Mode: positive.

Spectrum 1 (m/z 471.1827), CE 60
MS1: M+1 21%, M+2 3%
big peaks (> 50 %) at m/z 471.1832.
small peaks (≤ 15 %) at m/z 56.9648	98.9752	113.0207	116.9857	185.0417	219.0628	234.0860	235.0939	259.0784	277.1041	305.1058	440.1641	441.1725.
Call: C20H32NaO11+; most likely C20H32O11 as [M+Na]+. No structure assigned. Likely class: Benzene and substituted derivatives. RT 4.7 min.
Chance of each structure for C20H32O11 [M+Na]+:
  19% COc1cc(CCCO)cc(OC)c1OC(CO)COC1OC(CO)C(O)C(O)C1O (in silico)
  13% COc1cc(OC(CO)COC2OC(CO)C(O)C(O)C2O)c(OC)cc1CCCO
  68% other
Annotated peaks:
  113.0207 = C3H6NaO3+
  185.0417 = C6H10NaO5+
  219.0628 = C10H12NaO4+
  234.0860 = C11H15NaO4+•
  235.0939 = C11H16NaO4+
  259.0784 = C9H16NaO7+
  277.1041 = C13H18NaO5+ (loss of C7H14O6)
  440.1641 = C19H29NaO10+•
  441.1725 = C19H30NaO10+ (loss of CH2O)
  471.1832 = precursor

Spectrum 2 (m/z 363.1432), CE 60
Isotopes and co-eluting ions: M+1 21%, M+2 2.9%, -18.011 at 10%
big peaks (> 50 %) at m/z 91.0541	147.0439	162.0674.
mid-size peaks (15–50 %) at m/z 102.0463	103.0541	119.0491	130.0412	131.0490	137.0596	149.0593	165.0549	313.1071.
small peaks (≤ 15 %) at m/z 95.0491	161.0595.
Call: C19H23O7+; most likely C19H22O7 as [M+H]+. No structure assigned. RT 4.7 min.
Annotated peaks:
  91.0541 = C7H7+
  95.0491 = C6H7O+
  102.0463 = C8H6+•
  103.0541 = C8H7+
  119.0491 = C8H7O+
  130.0412 = C9H6O+•
  131.0490 = C9H7O+
  137.0596 = C8H9O2+
  147.0439 = C9H7O2+
  149.0593 = C9H9O2+
  161.0595 = C10H9O2+
  162.0674 = C10H10O2+•
  165.0549 = C9H9O3+ (loss of C10H14O4)
  313.1071 = C18H17O5+ (loss of CH6O2)

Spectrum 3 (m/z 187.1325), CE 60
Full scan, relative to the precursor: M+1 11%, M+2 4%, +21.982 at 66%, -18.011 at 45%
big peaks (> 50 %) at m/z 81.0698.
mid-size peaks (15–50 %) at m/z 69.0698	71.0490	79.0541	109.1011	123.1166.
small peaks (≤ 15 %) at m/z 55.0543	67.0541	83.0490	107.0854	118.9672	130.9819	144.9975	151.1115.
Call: The ion is C10H19O3+. RT 4.6 min.
Annotated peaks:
  55.0543 = C4H7+ (loss of C6H12O3)
  67.0541 = C5H7+ (loss of C5H12O3)
  69.0698 = C5H9+ (loss of C5H10O3)
  71.0490 = C4H7O+ (loss of C6H12O2)
  79.0541 = C6H7+ (loss of C4H12O3)
  81.0698 = C6H9+ (loss of C4H10O3)
  83.0490 = C5H7O+ (loss of C5H12O2)
  107.0854 = C8H11+ (loss of C2H8O3)
  109.1011 = C8H13+ (loss of C2H6O3)
  123.1166 = C9H15+ (loss of CH2O2 + H2O)
  151.1115 = C10H15O+ (loss of 2 H2O)

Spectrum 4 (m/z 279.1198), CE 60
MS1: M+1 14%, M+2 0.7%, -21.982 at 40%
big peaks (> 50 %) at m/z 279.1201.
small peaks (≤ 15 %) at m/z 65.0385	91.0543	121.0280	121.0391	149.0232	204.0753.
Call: C13H20NaO5+; most likely C13H20O5 as [M+Na]+. No structure assigned. Another ion of the same compound would help confirm this. RT 4.6 min.
Annotated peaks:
  65.0385 = C5H5+
  91.0543 = C7H7+ (loss of C6H13NaO5)
  121.0280 = C7H5O2+ (loss of C6H15NaO3)
  149.0232 = C8H5O3+ (loss of C5H15NaO2)
  204.0753 = C10H13NaO3+•
  279.1201 = precursor

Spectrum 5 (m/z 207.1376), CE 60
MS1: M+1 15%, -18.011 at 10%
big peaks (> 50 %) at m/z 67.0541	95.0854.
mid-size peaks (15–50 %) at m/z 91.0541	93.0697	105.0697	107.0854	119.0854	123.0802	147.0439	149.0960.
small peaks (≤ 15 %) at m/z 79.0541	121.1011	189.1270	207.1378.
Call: The ion is C13H19O2+. RT 4.6 min.
Annotated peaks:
  67.0541 = C5H7+ (loss of C8H12O2)
  79.0541 = C6H7+ (loss of C7H12O2)
  91.0541 = C7H7+ (loss of C6H12O2)
  93.0697 = C7H9+ (loss of C6H10O2)
  95.0854 = C7H11+ (loss of C6H8O2)
  105.0697 = C8H9+ (loss of C5H10O2)
  107.0854 = C8H11+ (loss of C5H8O2)
  119.0854 = C9H11+ (loss of C4H8O2)
  121.1011 = C9H13+ (loss of C4H6O2)
  123.0802 = C8H11O+ (loss of C5H8O)
  149.0960 = C10H13O+ (loss of C3H6O)
  189.1270 = C13H17O+ (loss of H2O)
  207.1378 = precursor

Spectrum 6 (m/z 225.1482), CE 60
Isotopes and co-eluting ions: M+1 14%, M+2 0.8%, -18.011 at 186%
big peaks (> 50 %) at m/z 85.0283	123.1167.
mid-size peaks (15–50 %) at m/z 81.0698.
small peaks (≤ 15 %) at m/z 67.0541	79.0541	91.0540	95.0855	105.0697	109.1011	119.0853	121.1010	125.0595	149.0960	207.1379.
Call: The ion is C13H21O3+. RT 4.7 min.
Annotated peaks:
  67.0541 = C5H7+ (loss of C8H14O3)
  79.0541 = C6H7+ (loss of C7H14O3)
  81.0698 = C6H9+ (loss of C7H12O3)
  85.0283 = C4H5O2+ (loss of C9H16O)
  91.0540 = C7H7+ (loss of C6H14O3)
  95.0855 = C7H11+ (loss of C6H10O3)
  105.0697 = C8H9+ (loss of C5H12O3)
  109.1011 = C8H13+ (loss of C5H8O3)
  119.0853 = C9H11+ (loss of C4H10O3)
  121.1010 = C9H13+ (loss of C4H8O3)
  123.1167 = C9H15+ (loss of C4H6O3)
  125.0595 = C7H9O2+ (loss of C6H12O)
  149.0960 = C10H13O+ (loss of C3H8O2)
  207.1379 = C13H19O2+ (loss of H2O)

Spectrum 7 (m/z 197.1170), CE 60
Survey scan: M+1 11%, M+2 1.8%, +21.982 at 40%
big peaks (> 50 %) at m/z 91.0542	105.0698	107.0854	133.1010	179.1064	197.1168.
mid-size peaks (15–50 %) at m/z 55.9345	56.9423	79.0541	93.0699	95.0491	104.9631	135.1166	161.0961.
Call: C11H17O3+; most likely C11H16O3 as [M+H]+. No structure assigned. RT 4.6 min.
Chance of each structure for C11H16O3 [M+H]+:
  46% Loliolide, CC1(C)CC(O)CC2(C)OC(=O)C=C12
  8% 2-hydroxy-8-methyl-10-oxatricyclo[5.4.0.04,8]undecan-9-one, CC12C(=O)OCC3C(O)CC1CCC32
  6% 8-hydroxy-5,5-dimethyl-4-oxatricyclo[5.2.1.02,6]decan-3-one, CC1(C)OC(=O)C2C3CC(O)C(C3)C21
  3% CC(C)(O)C1C2CC3OC(=O)C1C3C2
  37% other
Annotated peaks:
  79.0541 = C6H7+ (loss of C5H10O3)
  91.0542 = C7H7+ (loss of C4H10O3)
  93.0699 = C7H9+ (loss of C4H8O3)
  95.0491 = C6H7O+ (loss of C5H10O2)
  105.0698 = C8H9+ (loss of C3H8O3)
  107.0854 = C8H11+ (loss of C3H6O3)
  133.1010 = C10H13+ (loss of CH2O2 + H2O)
  135.1166 = C10H15+ (loss of CH2O3)
  161.0961 = C11H13O+ (loss of 2 H2O)
  179.1064 = C11H15O2+ (loss of H2O)
  197.1168 = precursor

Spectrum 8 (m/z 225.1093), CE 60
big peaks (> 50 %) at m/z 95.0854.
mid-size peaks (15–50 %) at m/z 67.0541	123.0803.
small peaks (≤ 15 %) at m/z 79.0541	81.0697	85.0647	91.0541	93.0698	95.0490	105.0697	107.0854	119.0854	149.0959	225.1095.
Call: C10H18NaO4+; most likely C10H18O4 as [M+Na]+. No structure assigned. RT 4.7 min.
Annotated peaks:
  67.0541 = C5H7+ (loss of C5H11NaO4)
  79.0541 = C6H7+ (loss of C4H11NaO4)
  81.0697 = C6H9+ (loss of C4H9NaO4)
  85.0647 = C5H9O+ (loss of C5H9NaO3)
  91.0541 = C7H7+ (loss of C3H11NaO4)
  93.0698 = C7H9+ (loss of C3H9NaO4)
  95.0490 = C6H7O+ (loss of C4H11NaO3)
  95.0854 = C7H11+ (loss of C3H7NaO4)
  105.0697 = C8H9+ (loss of C2H9NaO4)
  107.0854 = C8H11+ (loss of C2H7NaO4)
  119.0854 = C9H11+ (loss of CH7NaO4)
  123.0803 = C8H11O+ (loss of C2H7NaO3)
  149.0959 = C10H13O+ (loss of H5NaO3)
  225.1095 = precursor

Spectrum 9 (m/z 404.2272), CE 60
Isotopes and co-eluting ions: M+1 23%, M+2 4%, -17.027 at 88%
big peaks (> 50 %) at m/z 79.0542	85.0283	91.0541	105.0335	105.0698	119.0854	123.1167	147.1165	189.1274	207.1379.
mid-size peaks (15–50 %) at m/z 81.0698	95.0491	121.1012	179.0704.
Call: The ion is C19H34NO8+. RT 4.8 min.
Annotated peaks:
  79.0542 = C6H7+
  81.0698 = C6H9+
  85.0283 = C4H5O2+
  91.0541 = C7H7+
  95.0491 = C6H7O+
  105.0335 = C7H5O+
  105.0698 = C8H9+
  119.0854 = C9H11+
  121.1012 = C9H13+
  123.1167 = C9H15+
  147.1165 = C11H15+
  179.0704 = C10H11O3+
  189.1274 = C13H17O+
  207.1379 = C13H19O2+ (loss of C6H15NO6)

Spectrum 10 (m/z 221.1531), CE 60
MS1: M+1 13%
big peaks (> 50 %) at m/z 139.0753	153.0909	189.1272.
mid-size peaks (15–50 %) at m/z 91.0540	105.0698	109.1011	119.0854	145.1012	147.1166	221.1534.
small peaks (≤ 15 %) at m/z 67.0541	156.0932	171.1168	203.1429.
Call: The ion is C14H21O2+. RT 4.7 min.
Annotated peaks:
  67.0541 = C5H7+ (loss of C9H14O2)
  91.0540 = C7H7+ (loss of C7H14O2)
  105.0698 = C8H9+ (loss of C6H12O2)
  109.1011 = C8H13+ (loss of C6H8O2)
  119.0854 = C9H11+ (loss of C5H10O2)
  139.0753 = C8H11O2+ (loss of C6H10)
  145.1012 = C11H13+ (loss of C3H8O2)
  147.1166 = C11H15+ (loss of C3H6O2)
  153.0909 = C9H13O2+ (loss of C5H8)
  156.0932 = C12H12+•
  171.1168 = C13H15+ (loss of CH6O2)
  189.1272 = C13H17O+ (loss of CH4O)
  203.1429 = C14H19O+ (loss of H2O)
  221.1534 = precursor

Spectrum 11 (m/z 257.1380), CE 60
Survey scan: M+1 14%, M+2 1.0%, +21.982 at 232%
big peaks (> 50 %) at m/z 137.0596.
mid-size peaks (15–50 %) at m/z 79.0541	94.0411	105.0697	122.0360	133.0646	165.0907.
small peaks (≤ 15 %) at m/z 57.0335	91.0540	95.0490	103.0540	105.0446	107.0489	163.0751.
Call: C13H21O5+; most likely C13H20O5 as [M+H]+. No structure assigned. RT 4.6 min.
Chance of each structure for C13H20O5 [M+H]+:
  50% 2-[4-(3-Hydroxypropyl)-2-methoxyphenoxy]-1,3-propanediol, COc1cc(CCCO)ccc1OC(CO)CO
  50% other
Annotated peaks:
  57.0335 = C3H5O+
  79.0541 = C6H7+ (loss of C7H14O5)
  91.0540 = C7H7+ (loss of C6H14O5)
  94.0411 = C6H6O+•
  95.0490 = C6H7O+ (loss of C7H14O4)
  103.0540 = C8H7+ (loss of C5H14O5)
  105.0697 = C8H9+ (loss of C5H12O5)
  107.0489 = C7H7O+ (loss of C6H14O4)
  122.0360 = C7H6O2+•
  133.0646 = C9H9O+ (loss of C4H12O4)
  137.0596 = C8H9O2+ (loss of C5H12O3)
  165.0907 = C10H13O2+ (loss of C3H8O3)

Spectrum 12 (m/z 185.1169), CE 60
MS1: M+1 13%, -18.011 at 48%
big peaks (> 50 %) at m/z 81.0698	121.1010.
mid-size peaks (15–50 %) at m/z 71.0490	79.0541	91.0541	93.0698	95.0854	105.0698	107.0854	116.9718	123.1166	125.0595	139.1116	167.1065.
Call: C10H17O3+; most likely C10H16O3 as [M+H]+. No structure assigned. RT 4.7 min.
Annotated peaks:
  71.0490 = C4H7O+ (loss of C6H10O2)
  79.0541 = C6H7+ (loss of C4H10O3)
  81.0698 = C6H9+ (loss of C4H8O3)
  91.0541 = C7H7+ (loss of C3H10O3)
  93.0698 = C7H9+ (loss of C3H8O3)
  95.0854 = C7H11+ (loss of C3H6O3)
  105.0698 = C8H9+ (loss of C2H8O3)
  107.0854 = C8H11+ (loss of C2H6O3)
  121.1010 = C9H13+ (loss of CH2O2 + H2O)
  123.1166 = C9H15+ (loss of CH2O3)
  125.0595 = C7H9O2+ (loss of C3H8O)
  139.1116 = C9H15O+ (loss of CH2O2)
  167.1065 = C10H15O2+ (loss of H2O)

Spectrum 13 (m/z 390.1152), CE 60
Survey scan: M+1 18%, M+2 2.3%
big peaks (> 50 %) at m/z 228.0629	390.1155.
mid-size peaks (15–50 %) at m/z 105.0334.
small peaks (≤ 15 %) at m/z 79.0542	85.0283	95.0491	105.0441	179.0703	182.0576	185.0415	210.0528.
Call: C17H21NNaO8+; most likely C17H21NO8 as [M+Na]+. No structure assigned. RT 4.8 min.
Chance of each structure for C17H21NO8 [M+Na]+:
  17% O=C(O)C(Cc1c[nH]c2ccccc12)OC1OC(CO)C(O)C(O)C1O (in silico)
  83% other
Annotated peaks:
  95.0491 = C6H7O+
  105.0334 = C7H5O+
  179.0703 = C10H11O3+
  182.0576 = C10H9NNaO+
  185.0415 = C6H10NaO5+
  210.0528 = C11H9NNaO2+ (loss of C6H12O6)
  228.0629 = C11H11NNaO3+ (loss of C6H10O5)
  390.1155 = precursor

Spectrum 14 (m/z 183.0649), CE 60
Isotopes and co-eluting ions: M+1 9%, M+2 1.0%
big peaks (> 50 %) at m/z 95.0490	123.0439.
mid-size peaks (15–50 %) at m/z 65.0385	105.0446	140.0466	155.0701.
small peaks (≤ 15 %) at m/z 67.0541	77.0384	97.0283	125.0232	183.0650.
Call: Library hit: Syringaldehyde; C9H10O4; [M+H]+; COc1cc(C=O)cc(OC)c1O. RT 4.7 min.
Annotated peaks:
  65.0385 = C5H5+ (loss of C4H6O4)
  67.0541 = C5H7+ (loss of C4H4O4)
  77.0384 = C6H5+ phenyl
  95.0490 = C6H7O+ (loss of C3H4O3)
  123.0439 = C7H7O2+ (loss of C2H4O2)
  125.0232 = C6H5O3+ (loss of C3H6O)
  140.0466 = C7H8O3+•
  155.0701 = C8H11O3+ (loss of CO)
  183.0650 = precursor

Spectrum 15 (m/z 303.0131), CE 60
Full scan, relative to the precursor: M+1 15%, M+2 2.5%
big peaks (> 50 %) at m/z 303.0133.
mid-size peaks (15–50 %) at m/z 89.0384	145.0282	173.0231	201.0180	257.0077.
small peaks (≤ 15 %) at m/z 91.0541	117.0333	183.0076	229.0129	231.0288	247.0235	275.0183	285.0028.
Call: [M+H]+ of Ellagic acid (C14H6O8); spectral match. c1(O)cc2c(=O)oc3c(O)c(O)cc4c(=O)oc(c1O)c2c34. Belongs to Phenylpropanoids and polyketides / Tannins. RT 4.7 min.
Annotated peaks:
  231.0288 = C12H7O5+ (loss of C2O3)
  247.0235 = C12H7O6+ (loss of C2O2)
  275.0183 = C13H7O7+ (loss of CO)
  303.0133 = precursor

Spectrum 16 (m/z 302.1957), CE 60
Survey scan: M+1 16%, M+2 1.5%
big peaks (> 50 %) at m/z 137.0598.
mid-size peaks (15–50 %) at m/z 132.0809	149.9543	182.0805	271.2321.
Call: The ion is C15H28NO5+. RT 4.6 min.
Annotated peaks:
  132.0809 = C9H10N+ (loss of C6H18O5)
  137.0598 = C8H9O2+ (loss of C7H19NO3)

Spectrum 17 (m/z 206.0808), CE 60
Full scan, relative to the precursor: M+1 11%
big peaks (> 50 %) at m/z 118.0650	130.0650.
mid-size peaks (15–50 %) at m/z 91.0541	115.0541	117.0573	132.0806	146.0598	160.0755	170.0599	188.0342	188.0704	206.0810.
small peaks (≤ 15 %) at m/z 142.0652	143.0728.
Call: Level 2: Indolelactic acid | C11H11NO3 | [M+H]+ | c1(CC(O)C(=O)O)c[nH]c2ccccc12. RT 4.8 min.
Annotated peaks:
  91.0541 = C7H7+ (loss of C4H5NO3)
  115.0541 = C9H7+ (loss of C2H5NO3)
  117.0573 = C8H7N+•
  118.0650 = C8H8N+ (piece *c1c[nH]c2ccccc12)
  130.0650 = C9H8N+ indolylmethyl (quinolinium)
  132.0806 = C9H10N+ (piece *Cc1c[nH]c2ccccc12)
  142.0652 = C10H8N+ (loss of CH2O2 + H2O)
  143.0728 = C10H9N+•
  146.0598 = C9H8NO+ (loss of C2H4O2)
  160.0755 = C10H10NO+ (loss of CH2O2)
  170.0599 = C11H8NO+ (loss of 2 H2O)
  188.0704 = C11H10NO2+ (loss of H2O)
  206.0810 = precursor

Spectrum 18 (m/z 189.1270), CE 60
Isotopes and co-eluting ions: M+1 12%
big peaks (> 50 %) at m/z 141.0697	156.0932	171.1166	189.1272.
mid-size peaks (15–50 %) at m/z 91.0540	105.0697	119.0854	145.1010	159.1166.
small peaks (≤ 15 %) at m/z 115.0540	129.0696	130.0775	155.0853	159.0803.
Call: The ion is C13H17O+. RT 4.7 min.
Annotated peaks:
  91.0540 = C7H7+ (loss of C6H10O)
  105.0697 = C8H9+ (loss of C5H8O)
  115.0540 = C9H7+ (loss of C4H10O)
  119.0854 = C9H11+ (loss of C4H6O)
  129.0696 = C10H9+ (loss of C3H8O)
  130.0775 = C10H10+•
  141.0697 = C11H9+ (loss of C2H8O)
  145.1010 = C11H13+ (loss of C2H4O)
  155.0853 = C12H11+ (loss of CH6O)
  156.0932 = C12H12+•
  159.0803 = C11H11O+ (loss of C2H6)
  159.1166 = C12H15+ (loss of CH2O)
  171.1166 = C13H15+ (loss of H2O)
  189.1272 = precursor

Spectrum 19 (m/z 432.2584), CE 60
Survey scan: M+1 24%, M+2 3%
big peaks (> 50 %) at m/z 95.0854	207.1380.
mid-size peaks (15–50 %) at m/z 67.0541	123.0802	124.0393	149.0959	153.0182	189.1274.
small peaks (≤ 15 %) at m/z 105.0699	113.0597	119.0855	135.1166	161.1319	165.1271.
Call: C21H38NO8+; most likely C21H34O8 as [M+NH4]+. No structure assigned. RT 4.7 min.
Annotated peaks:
  67.0541 = C5H7+
  95.0854 = C7H11+
  105.0699 = C8H9+
  113.0597 = C6H9O2+
  119.0855 = C9H11+
  123.0802 = C8H11O+
  135.1166 = C10H15+
  149.0959 = C10H13O+
  153.0182 = C7H5O4+
  161.1319 = C12H17+
  165.1271 = C11H17O+
  189.1274 = C13H17O+
  207.1380 = C13H19O2+

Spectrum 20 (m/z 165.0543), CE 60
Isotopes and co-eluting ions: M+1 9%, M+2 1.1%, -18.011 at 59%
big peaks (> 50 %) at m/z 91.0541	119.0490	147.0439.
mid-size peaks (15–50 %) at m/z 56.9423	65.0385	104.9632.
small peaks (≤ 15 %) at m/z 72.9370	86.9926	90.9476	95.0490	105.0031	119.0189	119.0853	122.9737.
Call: The ion is C9H9O3+. Possibly formed in the source. RT 4.7 min.
Annotated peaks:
  65.0385 = C5H5+ (loss of C4H4O3)
  91.0541 = C7H7+ (loss of C2H2O3)
  95.0490 = C6H7O+ (loss of C3H2O2)
  119.0490 = C8H7O+ (loss of CH2O2)
  147.0439 = C9H7O2+ (loss of H2O)

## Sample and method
MS platform: Thermo Q Exactive Orbitrap
Method: positive mode
Run type: pooled QC
Run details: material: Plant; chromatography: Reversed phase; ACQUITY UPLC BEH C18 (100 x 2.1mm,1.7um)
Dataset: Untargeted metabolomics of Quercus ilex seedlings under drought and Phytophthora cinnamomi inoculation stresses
